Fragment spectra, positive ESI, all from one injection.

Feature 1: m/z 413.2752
strong (>30%): 229.1548 [C11H21N2O3+] 70.0654 [C4H8N+]
medium (5-30%): 86.0965 [C5H12N+] 273.1231 157.1336 [C8H17N2O+] 89.0598 87.0442 [C4H7O2+] 260.0916 230.1580 138.0913 [C8H12NO+]
weak (<5%): 277.1177 133.0860 113.0598
ID: Ion C20H37N4O5+, likely [M+H]+ of C20H36N4O5; structure open. Likely class: Polypeptides. (p = 0.96). Eluted at 3.1 min.

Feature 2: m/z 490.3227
strong (>30%): 87.0442 [C4H7O2+] 89.0598 [C4H9O2+] 133.0860 70.0654
medium (5-30%): 86.0965 103.0754 [C5H11O2+] 59.0496 [C3H7O+] 103.0389 [C4H7O3+] 88.0474 177.1125 [C8H17O4+] 72.0810 229.1542 116.0707 147.1016 [C7H15O3+] 84.0809 131.0701 [C6H11O3+] 213.1236 129.1018 114.0914 124.9997
weak (<5%): 227.1752 261.1295 73.0285 [C3H5O2+] 151.0154 120.0806 215.1389 406.2176 405.2096 447.3464 263.1395 90.0629 104.0527 430.8516 255.1695 201.1230
ID: Ion formula C21H48NO11+; adduct and structure open. Likely class: Organooxygen compounds. (p = 0.96). Eluted at 3.1 min.

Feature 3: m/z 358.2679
strong (>30%): 86.0965 [C5H12N+] 199.1804 [C11H23N2O+] 199.1440 [C10H19N2O2+]
medium (5-30%): 85.0285 [C4H5O2+] 227.1752 [C12H23N2O2+] 112.1120 [C7H14N+] 71.0494 [C4H7O+] 89.0597 227.1399 [C11H19N2O3+] 137.0960 [C9H13O+]
weak (<5%): 72.0810 [C4H10N+] 245.1856 [C12H25N2O3+] 95.0855 133.0858 120.0807 70.0654 158.9961
ID: Ion C18H36N3O4+, likely [M+H]+ of C18H35N3O4; structure open. (p = 0.96). Eluted at 3.1 min.
Candidates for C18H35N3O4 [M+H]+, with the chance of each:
  Leu-leu-leu, CC(C)CC(N)C(=O)NC(CC(C)C)C(=O)NC(CC(C)C)C(=O)O 13%
  not listed 87%

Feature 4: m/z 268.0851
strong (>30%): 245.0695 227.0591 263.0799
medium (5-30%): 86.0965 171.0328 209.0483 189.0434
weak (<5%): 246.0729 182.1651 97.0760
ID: Unassigned. Eluted at 3.2 min.

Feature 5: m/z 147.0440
strong (>30%): 119.0492 [C8H7O+ loss of CO] 147.0441 [precursor] 72.0810 91.0542 [C7H7+ loss of C2O2]
medium (5-30%): 84.9598 112.1121 129.1386 97.0076
weak (<5%): 120.0525 123.9644 84.0809 88.9526 102.9703 75.0919 56.9652
ID: Ion formula C9H7O2+; adduct and structure open. (p = 1.00). Eluted at 3.2 min.

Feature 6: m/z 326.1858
strong (>30%): 183.1128 [C9H15N2O2+] 144.0808 [C10H10N+] 326.1858 [precursor]
medium (5-30%): 97.0760 [C5H9N2+] 89.0597
weak (<5%): 133.0859 145.0842 87.0441 [C4H7O2+] 86.0964 70.0654 184.1163
ID: Ion C19H24N3O2+, likely [M+H]+ of C19H23N3O2; structure open. (p = 0.75). Eluted at 3.3 min.

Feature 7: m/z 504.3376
strong (>30%): 89.0598 [C4H9O2+] 117.0910 [C6H13O2+] 133.0860 73.0651 [C4H9O+]
medium (5-30%): 177.1121 [C8H17O4+] 87.0441 [C4H7O2+] 161.1172 [C8H17O3+] 70.0655 86.0966
weak (<5%): 131.0706 [C6H11O3+] 148.0040 73.0287 90.0630 487.3081 229.1550
ID: Ion formula C22H50NO11+; adduct and structure open. Likely class: Organooxygen compounds. (p = 0.99). Eluted at 3.3 min.

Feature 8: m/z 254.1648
strong (>30%): 111.0917 [C6H11N2+] 144.0809 [C10H10N+] 254.1652 [precursor]
weak (<5%): 72.0811 [C4H10N+] 182.1652 145.0842 86.0965 97.0760
ID: Ion C16H20N3+, likely [M+H]+ of C16H19N3; structure open. (p = 0.74). Eluted at 3.4 min.

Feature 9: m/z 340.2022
strong (>30%): 340.2023 [precursor] 197.1284 [C10H17N2O2+] 144.0808 [C10H10N+]
medium (5-30%): 111.0917 [C6H11N2+] 196.1808 299.0551 89.0597 87.0441 [C4H7O2+] 86.0965 [C5H12N+] 59.0496 [C3H7O+] 145.0844
weak (<5%): 131.0703 198.1318 73.0286 133.0860
ID: Ion formula C20H26N3O2+; adduct and structure open. (p = 0.97). Eluted at 3.4 min.

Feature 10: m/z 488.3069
strong (>30%): 101.0598 [C5H9O2+]
medium (5-30%): 89.0598 [C4H9O2+] 133.0859 187.0965 [C9H15O4+]
weak (<5%): 87.0441 [C4H7O2+] 188.0999 177.1121 86.0965
ID: Ion C21H46NO11+, likely [M+NH4]+ of C21H42O11; structure open. (p = 0.93). Eluted at 3.4 min.

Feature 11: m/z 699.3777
strong (>30%): 699.3779 [precursor]
medium (5-30%): 89.0597 [C4H9O2+] 187.1328 [C10H19O3+] 133.0859 169.1227 [C10H17O2+] 81.0337 [C5H5O+] 79.0544 [C6H7+] 87.0442 [C4H7O2+] 83.0492 [C5H7O+]
weak (<5%): 91.0544 [C7H7+] 105.0702 [C8H9+] 188.1363 93.0698 [C7H9+] 177.1122 [C8H17O4+] 95.0490 [C6H7O+] 107.0495 [C7H7O+] 67.0546 [C5H7+] 81.0700 [C6H9+] 55.0547 [C4H7+] 131.0855 [C10H11+] 97.0648 [C6H9O+] 109.0050 134.0893 71.0495 [C4H7O+] 107.0854 [C8H11+] 95.0855 [C7H11+] 125.0962 [C8H13O+] 135.0208 70.0655 117.0698 [C9H9+] 99.0438 [C5H7O2+] 86.0965 123.0800 109.0646 125.0599 267.0903
ID: Ion C30H60NaO16+, likely [M+Na]+ of C30H60O16; structure open. Likely class: Organooxygen compounds. This ion alone may not settle the call. (p = 0.91). Eluted at 3.5 min.

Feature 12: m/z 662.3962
strong (>30%): 187.0965 [C9H15O4+] 89.0598 [C4H9O2+] 231.1228 [C11H19O5+] 133.0859
medium (5-30%): 169.0860 [C9H13O3+] 275.1485 [C13H23O6+] 143.0703 [C7H11O3+] 87.0441 [C4H7O2+] 125.0597 [C7H9O2+] 177.1125 [C8H17O4+] 185.1171 [C10H17O3+] 319.1752 [C15H27O7+] 69.0701 [C5H9+]
weak (<5%): 257.1386 [C13H21O5+] 141.0910 [C8H13O2+] 79.0544 [C6H7+] 97.0647 [C6H9O+] 95.0855 188.1003 73.0288 81.0700
ID: Ion C29H60NO15+, likely [M+NH4]+ of C29H56O15; structure open. (p = 0.92). Eluted at 3.7 min.
Candidates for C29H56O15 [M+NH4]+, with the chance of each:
  O=C(O)CCCCCC(=O)OCCOCCOCCOCCOCCOCCOCCOCCOCCOCCOCCO (in silico) 6%
  O=C(CCCCCC(=O)OCCOCCOCCOCCOCCOCCO)OCCOCCOCCOCCOCCO (in silico) 4%
  not listed 90%

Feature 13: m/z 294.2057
strong (>30%): 121.0648 [C8H9O+] 138.0914 [C8H12NO+]
medium (5-30%): 294.2042 [precursor] 198.1851 [C12H24NO+ loss of C5H4O2] 276.1953 [C17H26NO2+ loss of H2O]
weak (<5%): 257.9674 69.0702 93.0698 122.0679 72.0810
ID: Ion C17H28NO3+, likely [M+H]+ of C17H27NO3; structure open. Likely class: Phenols. (p = 0.83). Eluted at 3.8 min.

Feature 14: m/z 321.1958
strong (>30%): 321.1958 [precursor] 201.1385 [C13H17N2+]
medium (5-30%): 121.0648 [C8H9O+] 105.0698 [C8H9+]
weak (<5%): 202.1420 93.0699 [C7H9+]
ID: Ion formula C21H25N2O+; adduct and structure open. (p = 0.99). Eluted at 3.8 min.

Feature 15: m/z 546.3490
strong (>30%): 115.0754 [C6H11O2+]
medium (5-30%): 89.0597 [C4H9O2+] 133.0859
weak (<5%): 87.0441 [C4H7O2+] 71.0494 177.1122
ID: Ion C24H52NO12+, likely [M+NH4]+ of C24H48O12; structure open. (p = 0.99). Eluted at 3.8 min.
Candidates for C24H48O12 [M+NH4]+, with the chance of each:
  CC(C)C(=O)OCCOCCOCCOCCOCCOCCOCCOCCOCCOCCO 34%
  CCCC(=O)OCCOCCOCCOCCOCCOCCOCCOCCOCCOCCO (in silico) 9%
  C=COCCOCCOCCOCCOCCOCCOCCOCCOCCOCCOCCO 5%
  not listed 52%

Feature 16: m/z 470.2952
strong (>30%): 215.1280 [C11H19O4+]
medium (5-30%): 470.2903 89.0597 [C4H9O2+] 259.1537 303.1795 435.2591 [C21H39O9+ loss of H2O + NH3] 216.1313
weak (<5%): 133.0859 125.0961 [C8H13O+] 97.1012 347.2067
ID: Ion C21H44NO10+, likely [M+NH4]+ of C21H40O10; structure open. (p = 0.97). Eluted at 3.9 min.
Candidates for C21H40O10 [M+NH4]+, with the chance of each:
  O=C(O)CCCCCCCC(=O)OCCOCCOCCOCCOCCOCCO (in silico) 21%
  not listed 79%

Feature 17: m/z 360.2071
strong (>30%): 360.2073 [precursor] 217.1337 [C13H17N2O+] 144.0808 [C10H10N+]
medium (5-30%): 97.0760 [C5H9N2+] 121.0647 [C8H9O+] 218.1371
weak (<5%): 234.1126 145.0842 313.1982
ID: Ion formula C23H26N3O+; adduct and structure open. (p = 0.98). Eluted at 4.0 min.

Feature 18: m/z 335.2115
strong (>30%): 335.2117 [precursor]
medium (5-30%): 215.1545 [C14H19N2+] 121.0648 [C8H9O+]
weak (<5%): 105.0699 [C8H9+] 93.0699 [C7H9+] 216.1577 229.1440
ID: Ion C22H27N2O+, likely [M+H]+ of C22H26N2O; structure open. (p = 0.76). Eluted at 4.0 min.

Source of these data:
Organism or sample type: Homo sapiens
Mass spectrometer: Q Exactive
Study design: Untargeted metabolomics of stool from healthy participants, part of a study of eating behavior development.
Method: C18 RP-UHPLC, Q Exactive, positive mode
Clinical group: healthy
Material: stool
Extract: ethanol-water (9:1)
Project: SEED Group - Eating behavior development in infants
